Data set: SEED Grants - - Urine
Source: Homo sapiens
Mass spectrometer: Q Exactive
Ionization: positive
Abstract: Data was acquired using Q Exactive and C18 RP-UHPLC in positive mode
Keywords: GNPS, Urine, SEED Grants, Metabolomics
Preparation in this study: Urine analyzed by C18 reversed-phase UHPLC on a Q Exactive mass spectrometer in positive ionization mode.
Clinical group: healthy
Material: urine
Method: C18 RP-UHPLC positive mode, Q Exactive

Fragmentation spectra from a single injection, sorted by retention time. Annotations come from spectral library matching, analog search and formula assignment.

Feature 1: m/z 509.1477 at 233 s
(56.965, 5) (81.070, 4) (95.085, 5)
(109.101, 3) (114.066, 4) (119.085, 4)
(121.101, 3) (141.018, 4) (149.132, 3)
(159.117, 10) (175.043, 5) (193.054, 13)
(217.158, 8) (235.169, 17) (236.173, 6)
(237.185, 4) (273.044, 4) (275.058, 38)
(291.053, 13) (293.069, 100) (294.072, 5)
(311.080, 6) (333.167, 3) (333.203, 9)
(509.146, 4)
No annotation.

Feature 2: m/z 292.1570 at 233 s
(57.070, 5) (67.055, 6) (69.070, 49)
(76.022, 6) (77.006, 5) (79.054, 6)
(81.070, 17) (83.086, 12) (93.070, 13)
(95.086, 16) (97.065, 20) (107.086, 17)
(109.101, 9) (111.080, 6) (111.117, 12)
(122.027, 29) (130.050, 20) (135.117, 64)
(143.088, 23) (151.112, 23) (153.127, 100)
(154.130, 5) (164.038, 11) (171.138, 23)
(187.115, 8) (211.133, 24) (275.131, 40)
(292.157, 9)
Ion C13H26NO4S+, likely [M+H]+ of C13H25NO4S; structure open. Likely class: Carboxylic acids and derivatives.
Candidates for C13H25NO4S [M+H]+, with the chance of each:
  0.17 CCCCCCCC(CC(=O)O)SCC(N)C(=O)O (in silico)
  0.83 not listed
Peak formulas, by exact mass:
  292.157: precursor
  275.131: C13H23O4S+ loss of NH3
  211.133: C12H19O3+ loss of CH7NOS
  187.115: C10H19OS+
  171.138: C10H19O2+
  164.038: C5H10NO3S+
  153.127: C10H17O+
  151.112: C10H15O+
  143.088: C8H15S+
  135.117: C10H15+
  130.050: C5H8NO3+
  122.027: C3H8NO2S+
  111.117: C8H15+
  111.080: C7H11O+
  109.101: C8H13+
  107.086: C8H11+
  97.065: C6H9O+
  95.086: C7H11+
  93.070: C7H9+
  83.086: C6H11+
  81.070: C6H9+
  79.054: C6H7+
  77.006: C2H5OS+
  76.022: C2H6NS+
  69.070: C5H9+
  67.055: C5H7+
  57.070: C4H9+

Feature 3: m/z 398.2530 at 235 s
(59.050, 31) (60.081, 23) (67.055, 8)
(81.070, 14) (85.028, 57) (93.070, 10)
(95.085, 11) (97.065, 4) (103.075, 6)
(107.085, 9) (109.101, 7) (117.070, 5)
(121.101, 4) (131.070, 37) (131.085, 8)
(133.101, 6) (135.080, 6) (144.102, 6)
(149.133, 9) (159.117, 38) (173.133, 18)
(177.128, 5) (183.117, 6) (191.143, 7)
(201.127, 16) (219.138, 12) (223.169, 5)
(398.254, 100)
Fragments are those of a acylcarnitine. Mass fits CAR 14:3;O2, C21H35NO6, as [M+H]+. The places of the oxygens and of any double bond are not determined.
Peak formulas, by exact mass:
  398.254: precursor
  223.169: C14H23O2+
  219.138: C14H19O2+
  201.127: C14H17O+
  191.143: C13H19O+
  183.117: C14H15+
  177.128: C12H17O+
  173.133: C13H17+
  159.117: C12H15+
  149.133: C11H17+
  144.102: C7H14NO2+
  135.080: C9H11O+
  133.101: C10H13+
  131.085: C10H11+
  131.070: C6H11O3+
  121.101: C9H13+
  117.070: C9H9+
  109.101: C8H13+
  107.085: C8H11+
  103.075: C5H11O2+
  97.065: C6H9O+
  95.085: C7H11+
  93.070: C7H9+
  85.028: C4H5O2+
  81.070: C6H9+
  67.055: C5H7+
  60.081: C3H10N+
  59.050: C3H7O+

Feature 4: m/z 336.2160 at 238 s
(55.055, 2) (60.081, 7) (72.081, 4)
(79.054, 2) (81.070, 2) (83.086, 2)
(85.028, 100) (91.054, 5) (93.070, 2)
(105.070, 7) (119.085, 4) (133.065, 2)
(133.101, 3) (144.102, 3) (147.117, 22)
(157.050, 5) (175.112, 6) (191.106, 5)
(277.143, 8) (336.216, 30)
The ion is C19H30NO4+. Likely class: Fatty Acyls.
Peak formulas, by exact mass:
  336.216: precursor
  277.143: C16H21O4+ loss of C3H9N
  191.106: C12H15O2+
  175.112: C12H15O+
  157.050: C7H9O4+
  147.117: C11H15+
  119.085: C9H11+
  105.070: C8H9+
  91.054: C7H7+
  85.028: C4H5O2+
  60.081: C3H10N+

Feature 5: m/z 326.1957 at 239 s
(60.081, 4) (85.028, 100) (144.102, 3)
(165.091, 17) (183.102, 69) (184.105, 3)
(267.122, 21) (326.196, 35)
Level 3: CAR 10:3;O | C17H27NO5 | [M+H]+. Only the carbons, unsaturation and extra oxygens of the chain are known.
Peak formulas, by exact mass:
  326.196: precursor
  267.122: C14H19O5+ loss of C3H9N
  183.102: C10H15O3+
  165.091: C10H13O2+
  85.028: C4H5O2+
  60.081: C3H10N+

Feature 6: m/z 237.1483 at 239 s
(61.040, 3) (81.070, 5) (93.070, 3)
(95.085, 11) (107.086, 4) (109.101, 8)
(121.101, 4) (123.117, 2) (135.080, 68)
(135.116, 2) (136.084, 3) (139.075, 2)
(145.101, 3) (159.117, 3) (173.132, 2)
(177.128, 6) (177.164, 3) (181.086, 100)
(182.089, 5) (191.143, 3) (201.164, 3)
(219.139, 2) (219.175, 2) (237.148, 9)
The ion is C14H21O3+.
Peak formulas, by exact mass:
  237.148: precursor
  181.086: C10H13O3+ loss of C4H8
  177.128: C12H17O+ loss of C2H4O2
  135.080: C9H11O+
  121.101: C9H13+
  109.101: C8H13+
  95.085: C7H11+
  81.070: C6H9+

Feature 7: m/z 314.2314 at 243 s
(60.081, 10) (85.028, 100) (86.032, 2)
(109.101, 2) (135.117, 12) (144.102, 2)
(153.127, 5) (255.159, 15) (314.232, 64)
Lipid CAR 10:1 (C17H32NO4, [M]+), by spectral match. Belongs to acylcarnitine.
Peak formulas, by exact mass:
  314.232: precursor
  255.159: C14H23O4+ loss of C3H9N
  153.127: C10H17O+
  135.117: C10H15+
  85.028: C4H5O2+
  60.081: C3H10N+

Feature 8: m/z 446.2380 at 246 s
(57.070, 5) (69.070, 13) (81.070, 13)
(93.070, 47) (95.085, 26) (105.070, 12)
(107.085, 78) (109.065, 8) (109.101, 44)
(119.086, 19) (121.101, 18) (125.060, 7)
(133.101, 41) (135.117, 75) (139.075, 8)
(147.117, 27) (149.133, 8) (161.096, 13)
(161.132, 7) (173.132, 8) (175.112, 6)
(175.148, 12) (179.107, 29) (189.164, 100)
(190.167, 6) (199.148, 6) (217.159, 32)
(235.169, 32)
Ion C21H36NO9+, likely [M+NH4]+ of C21H32O9; structure open. Likely class: Prenol lipids.
Peak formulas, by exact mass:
  235.169: C15H23O2+
  217.159: C15H21O+
  199.148: C15H19+
  189.164: C14H21+
  179.107: C11H15O2+
  175.148: C13H19+
  175.112: C12H15O+
  173.132: C13H17+
  161.132: C12H17+
  161.096: C11H13O+
  149.133: C11H17+
  147.117: C11H15+
  139.075: C8H11O2+
  135.117: C10H15+
  133.101: C10H13+
  125.060: C7H9O2+
  121.101: C9H13+
  119.086: C9H11+
  109.101: C8H13+
  109.065: C7H9O+
  107.085: C8H11+
  105.070: C8H9+
  95.085: C7H11+
  93.070: C7H9+
  81.070: C6H9+
  69.070: C5H9+
  57.070: C4H9+

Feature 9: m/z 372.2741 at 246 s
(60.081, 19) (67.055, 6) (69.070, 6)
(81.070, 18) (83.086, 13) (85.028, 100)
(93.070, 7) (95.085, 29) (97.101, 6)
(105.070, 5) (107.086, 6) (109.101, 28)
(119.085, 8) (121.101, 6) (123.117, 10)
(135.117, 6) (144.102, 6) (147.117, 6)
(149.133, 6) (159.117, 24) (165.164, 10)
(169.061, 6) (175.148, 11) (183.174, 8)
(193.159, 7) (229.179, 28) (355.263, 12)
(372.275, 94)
Lipid: CAR 13:1;O (C20H37NO5, [M+H]+).
Peak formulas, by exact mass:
  372.275: precursor
  229.179: C13H25O3+
  193.159: C13H21O+
  183.174: C12H23O+
  175.148: C13H19+
  165.164: C12H21+
  159.117: C12H15+
  149.133: C11H17+
  147.117: C11H15+
  144.102: C7H14NO2+
  135.117: C10H15+
  123.117: C9H15+
  121.101: C9H13+
  119.085: C9H11+
  109.101: C8H13+
  107.086: C8H11+
  105.070: C8H9+
  97.101: C7H13+
  95.085: C7H11+
  93.070: C7H9+
  85.028: C4H5O2+
  83.086: C6H11+
  81.070: C6H9+
  69.070: C5H9+
  67.055: C5H7+
  60.081: C3H10N+

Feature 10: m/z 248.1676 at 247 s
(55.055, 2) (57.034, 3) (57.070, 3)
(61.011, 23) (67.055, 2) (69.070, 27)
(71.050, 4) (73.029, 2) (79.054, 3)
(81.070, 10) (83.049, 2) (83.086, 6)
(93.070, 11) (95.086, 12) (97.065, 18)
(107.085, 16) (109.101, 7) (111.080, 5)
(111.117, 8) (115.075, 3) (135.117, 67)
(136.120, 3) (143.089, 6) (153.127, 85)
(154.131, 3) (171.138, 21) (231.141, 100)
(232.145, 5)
The ion is C12H26NO2S+.
Peak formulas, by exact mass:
  231.141: C12H23O2S+ loss of NH3
  171.138: C10H19O2+ loss of C2H7NS
  153.127: C10H17O+ loss of C2H9NOS
  143.089: C8H15S+
  135.117: C10H15+
  111.117: C8H15+
  111.080: C7H11O+
  109.101: C8H13+
  107.085: C8H11+
  97.065: C6H9O+
  95.086: C7H11+
  93.070: C7H9+
  83.086: C6H11+
  81.070: C6H9+
  69.070: C5H9+
  61.011: C2H5S+

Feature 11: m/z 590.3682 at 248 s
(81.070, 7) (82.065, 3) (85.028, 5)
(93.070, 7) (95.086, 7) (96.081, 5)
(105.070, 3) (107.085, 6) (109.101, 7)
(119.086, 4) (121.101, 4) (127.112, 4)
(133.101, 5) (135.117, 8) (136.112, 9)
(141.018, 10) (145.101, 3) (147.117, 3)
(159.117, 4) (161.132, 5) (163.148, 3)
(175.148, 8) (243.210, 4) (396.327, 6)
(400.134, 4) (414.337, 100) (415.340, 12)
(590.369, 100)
Ion C33H52NO8+, likely [M+H]+ of C33H51NO8; structure open. Likely class: Steroids and steroid derivatives.
Peak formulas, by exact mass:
  590.369: precursor
  414.337: C27H44NO2+
  396.327: C27H42NO+
  243.210: C18H27+
  175.148: C13H19+
  161.132: C12H17+
  141.018: C6H5O4+
  136.112: C9H14N+
  135.117: C10H15+
  133.101: C10H13+
  109.101: C8H13+
  107.085: C8H11+
  96.081: C6H10N+
  95.086: C7H11+
  93.070: C7H9+
  85.028: C4H5O2+
  81.070: C6H9+

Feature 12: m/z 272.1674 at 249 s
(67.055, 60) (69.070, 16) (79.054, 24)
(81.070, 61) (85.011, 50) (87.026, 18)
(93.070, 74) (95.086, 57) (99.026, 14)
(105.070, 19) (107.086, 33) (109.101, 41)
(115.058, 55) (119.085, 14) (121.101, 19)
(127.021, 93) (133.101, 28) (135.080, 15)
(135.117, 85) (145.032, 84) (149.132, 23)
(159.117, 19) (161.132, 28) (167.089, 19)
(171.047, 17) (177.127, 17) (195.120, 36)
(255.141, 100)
The ion is C14H26NO2S+.
Peak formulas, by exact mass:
  255.141: C14H23O2S+ loss of NH3
  195.120: C12H19S+ loss of C2H7NO2
  177.127: C12H17O+ loss of C2H9NOS
  171.047: C8H11O2S+
  167.089: C10H15S+
  161.132: C12H17+
  159.117: C12H15+
  149.132: C11H17+
  145.032: C6H9O2S+
  135.117: C10H15+
  135.080: C9H11O+
  133.101: C10H13+
  127.021: C6H7OS+
  121.101: C9H13+
  119.085: C9H11+
  115.058: C6H11S+
  109.101: C8H13+
  107.086: C8H11+
  105.070: C8H9+
  99.026: C5H7S+
  95.086: C7H11+
  93.070: C7H9+
  87.026: C4H7S+
  85.011: C4H5S+
  81.070: C6H9+
  79.054: C6H7+
  69.070: C5H9+
  67.055: C5H7+

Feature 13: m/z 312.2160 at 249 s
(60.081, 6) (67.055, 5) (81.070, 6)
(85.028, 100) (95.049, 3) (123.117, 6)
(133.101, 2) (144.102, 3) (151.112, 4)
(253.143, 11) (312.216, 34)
Fragments are those of a acylcarnitine. Mass fits CAR 10:2, C17H29NO4, as [M+H]+.
Peak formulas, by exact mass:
  312.216: precursor
  253.143: C14H21O4+ loss of C3H9N
  151.112: C10H15O+
  123.117: C9H15+
  85.028: C4H5O2+
  81.070: C6H9+
  67.055: C5H7+
  60.081: C3H10N+

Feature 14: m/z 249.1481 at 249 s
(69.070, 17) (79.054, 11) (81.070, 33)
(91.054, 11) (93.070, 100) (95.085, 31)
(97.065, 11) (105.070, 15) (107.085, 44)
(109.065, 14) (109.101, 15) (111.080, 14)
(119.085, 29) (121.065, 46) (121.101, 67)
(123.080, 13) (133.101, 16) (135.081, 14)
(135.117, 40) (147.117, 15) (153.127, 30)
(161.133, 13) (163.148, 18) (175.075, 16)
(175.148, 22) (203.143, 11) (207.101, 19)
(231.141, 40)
The ion is C15H21O3+.
Peak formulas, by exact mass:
  207.101: C12H15O3+ loss of C3H6
  203.143: C14H19O+ loss of CH2O2
  175.148: C13H19+ loss of C2H2O3
  175.075: C11H11O2+ loss of C4H10O
  163.148: C12H19+ loss of C3H2O3
  161.133: C12H17+ loss of C3H4O3
  153.127: C10H17O+ loss of C5H4O2
  147.117: C11H15+
  135.117: C10H15+
  135.081: C9H11O+
  133.101: C10H13+
  123.080: C8H11O+
  121.101: C9H13+
  121.065: C8H9O+
  119.085: C9H11+
  111.080: C7H11O+
  109.101: C8H13+
  109.065: C7H9O+
  107.085: C8H11+
  105.070: C8H9+
  97.065: C6H9O+
  95.085: C7H11+
  93.070: C7H9+
  91.054: C7H7+
  81.070: C6H9+
  79.054: C6H7+
  69.070: C5H9+

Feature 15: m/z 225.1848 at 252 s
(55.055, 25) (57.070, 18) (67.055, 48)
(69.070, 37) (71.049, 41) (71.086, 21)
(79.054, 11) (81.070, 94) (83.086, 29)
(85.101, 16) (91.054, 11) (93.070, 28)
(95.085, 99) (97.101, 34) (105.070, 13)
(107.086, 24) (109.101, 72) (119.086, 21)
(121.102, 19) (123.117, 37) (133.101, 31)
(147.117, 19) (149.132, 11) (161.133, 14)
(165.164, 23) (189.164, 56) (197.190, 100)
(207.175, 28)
The ion is C14H25O2+. Likely class: Fatty Acyls.
Peak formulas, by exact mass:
  207.175: C14H23O+ loss of H2O
  197.190: C13H25O+ loss of CO
  189.164: C14H21+ loss of 2 H2O
  165.164: C12H21+ loss of C2H4O2
  161.133: C12H17+ loss of C2H8O2
  149.132: C11H17+ loss of C3H8O2
  147.117: C11H15+ loss of C3H10O2
  123.117: C9H15+
  121.102: C9H13+
  119.086: C9H11+
  109.101: C8H13+
  107.086: C8H11+
  105.070: C8H9+
  97.101: C7H13+
  95.085: C7H11+
  93.070: C7H9+
  91.054: C7H7+
  85.101: C6H13+
  83.086: C6H11+
  81.070: C6H9+
  79.054: C6H7+
  71.086: C5H11+
  71.049: C4H7O+
  69.070: C5H9+
  67.055: C5H7+
  57.070: C4H9+
  55.055: C4H7+

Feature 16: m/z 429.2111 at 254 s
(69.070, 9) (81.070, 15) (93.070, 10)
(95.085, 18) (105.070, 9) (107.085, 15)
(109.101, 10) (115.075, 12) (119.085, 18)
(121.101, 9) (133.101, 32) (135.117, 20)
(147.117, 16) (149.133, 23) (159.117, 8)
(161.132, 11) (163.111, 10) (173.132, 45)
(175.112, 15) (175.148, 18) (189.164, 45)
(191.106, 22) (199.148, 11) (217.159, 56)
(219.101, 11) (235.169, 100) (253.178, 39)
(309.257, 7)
Ion C21H33O9+, likely [M+H]+ of C21H32O9; structure open.
Peak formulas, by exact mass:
  235.169: C15H23O2+
  219.101: C13H15O3+
  217.159: C15H21O+
  199.148: C15H19+
  191.106: C12H15O2+
  189.164: C14H21+
  175.148: C13H19+
  175.112: C12H15O+
  173.132: C13H17+
  163.111: C11H15O+
  161.132: C12H17+
  159.117: C12H15+
  149.133: C11H17+
  147.117: C11H15+
  135.117: C10H15+
  133.101: C10H13+
  121.101: C9H13+
  119.085: C9H11+
  115.075: C6H11O2+
  109.101: C8H13+
  107.085: C8H11+
  105.070: C8H9+
  95.085: C7H11+
  93.070: C7H9+
  81.070: C6H9+
  69.070: C5H9+

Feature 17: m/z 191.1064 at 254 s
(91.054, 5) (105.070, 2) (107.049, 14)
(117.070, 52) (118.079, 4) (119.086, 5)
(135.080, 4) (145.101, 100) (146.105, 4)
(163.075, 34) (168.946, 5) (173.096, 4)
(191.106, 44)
The ion is C12H15O2+. Possibly formed in the source.
Peak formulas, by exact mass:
  191.106: precursor
  163.075: C10H11O2+ loss of C2H4
  145.101: C11H13+ loss of CH2O2
  135.080: C9H11O+ loss of C3H4O
  119.086: C9H11+ loss of C3H4O2
  117.070: C9H9+ loss of C3H6O2
  107.049: C7H7O+ loss of C5H8O
  91.054: C7H7+

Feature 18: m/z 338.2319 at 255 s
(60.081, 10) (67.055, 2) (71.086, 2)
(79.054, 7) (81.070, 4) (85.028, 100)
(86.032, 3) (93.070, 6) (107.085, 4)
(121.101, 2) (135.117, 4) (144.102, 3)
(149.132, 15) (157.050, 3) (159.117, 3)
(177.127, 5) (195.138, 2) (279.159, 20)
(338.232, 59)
Fragments are those of a acylcarnitine. Mass fits CAR 12:3, C19H31NO4, as [M+H]+.
Peak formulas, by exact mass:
  338.232: precursor
  279.159: C16H23O4+ loss of C3H9N
  177.127: C12H17O+
  149.132: C11H17+
  93.070: C7H9+
  85.028: C4H5O2+
  79.054: C6H7+
  60.081: C3H10N+

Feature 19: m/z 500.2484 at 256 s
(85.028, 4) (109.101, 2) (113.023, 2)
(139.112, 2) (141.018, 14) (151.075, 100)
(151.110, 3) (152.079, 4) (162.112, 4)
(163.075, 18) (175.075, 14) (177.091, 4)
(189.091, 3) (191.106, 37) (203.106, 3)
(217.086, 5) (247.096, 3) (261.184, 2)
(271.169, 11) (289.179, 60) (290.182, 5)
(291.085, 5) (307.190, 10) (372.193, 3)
Ion C24H38NO10+, likely [M+NH4]+ of C24H34O10; structure open.
Peak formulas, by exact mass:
  307.190: C18H27O4+
  289.179: C18H25O3+
  271.169: C18H23O2+
  217.086: C13H13O3+
  191.106: C12H15O2+
  177.091: C11H13O2+
  175.075: C11H11O2+
  163.075: C10H11O2+
  151.075: C9H11O2+
  141.018: C6H5O4+

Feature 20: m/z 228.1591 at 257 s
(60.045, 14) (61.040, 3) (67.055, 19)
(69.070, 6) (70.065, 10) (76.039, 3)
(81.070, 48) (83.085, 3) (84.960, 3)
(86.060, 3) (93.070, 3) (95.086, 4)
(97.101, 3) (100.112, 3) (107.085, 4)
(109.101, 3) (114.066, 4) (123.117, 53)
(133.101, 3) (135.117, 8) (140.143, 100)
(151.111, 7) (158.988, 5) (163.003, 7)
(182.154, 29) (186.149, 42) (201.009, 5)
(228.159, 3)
Ion C12H22NO3+, likely [M+H]+ of C12H21NO3; structure open. Likely class: Carboxylic acids and derivatives.
Candidates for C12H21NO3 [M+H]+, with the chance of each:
  0.13 CCCCCC=CCC(NC(C)=O)C(=O)O (in silico)
  0.87 not listed
Peak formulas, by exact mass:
  228.159: precursor
  186.149: C10H20NO2+ loss of C2H2O
  182.154: C11H20NO+ loss of CH2O2
  151.111: C10H15O+ loss of C2H7NO2
  140.143: C9H18N+ loss of C3H4O3
  135.117: C10H15+ loss of C2H7NO3
  123.117: C9H15+
  81.070: C6H9+
  70.065: C4H8N+
  69.070: C5H9+
  67.055: C5H7+
  60.045: C2H6NO+

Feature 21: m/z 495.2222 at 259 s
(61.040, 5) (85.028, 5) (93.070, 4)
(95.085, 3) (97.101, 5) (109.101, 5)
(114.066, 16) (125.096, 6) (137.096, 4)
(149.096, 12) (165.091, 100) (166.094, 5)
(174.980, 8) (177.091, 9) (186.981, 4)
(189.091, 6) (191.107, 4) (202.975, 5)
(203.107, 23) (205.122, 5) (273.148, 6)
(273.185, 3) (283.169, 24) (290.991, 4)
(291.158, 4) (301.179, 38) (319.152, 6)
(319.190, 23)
The ion is C25H35O10+.
Peak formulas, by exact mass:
  319.190: C19H27O4+
  301.179: C19H25O3+
  291.158: C17H23O4+
  283.169: C19H23O2+
  273.148: C17H21O3+
  205.122: C13H17O2+
  203.107: C13H15O2+
  191.107: C12H15O2+
  189.091: C12H13O2+
  177.091: C11H13O2+
  165.091: C10H13O2+
  149.096: C10H13O+
  137.096: C9H13O+
  125.096: C8H13O+
  109.101: C8H13+
  97.101: C7H13+
  85.028: C4H5O2+

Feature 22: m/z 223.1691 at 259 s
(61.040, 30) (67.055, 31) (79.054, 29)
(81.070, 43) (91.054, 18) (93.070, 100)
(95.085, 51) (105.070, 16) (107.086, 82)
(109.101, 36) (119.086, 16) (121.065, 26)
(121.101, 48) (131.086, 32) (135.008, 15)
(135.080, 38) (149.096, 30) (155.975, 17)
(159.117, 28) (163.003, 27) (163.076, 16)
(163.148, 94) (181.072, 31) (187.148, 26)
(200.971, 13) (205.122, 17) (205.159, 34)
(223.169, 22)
The ion is C14H23O2+.
Peak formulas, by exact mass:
  223.169: precursor
  205.159: C14H21O+ loss of H2O
  187.148: C14H19+ loss of 2 H2O
  163.148: C12H19+ loss of C2H4O2
  159.117: C12H15+ loss of C2H8O2
  149.096: C10H13O+ loss of C4H10O
  135.080: C9H11O+ loss of C5H12O
  121.101: C9H13+
  121.065: C8H9O+
  119.086: C9H11+
  109.101: C8H13+
  107.086: C8H11+
  105.070: C8H9+
  95.085: C7H11+
  93.070: C7H9+
  91.054: C7H7+
  81.070: C6H9+
  79.054: C6H7+
  67.055: C5H7+
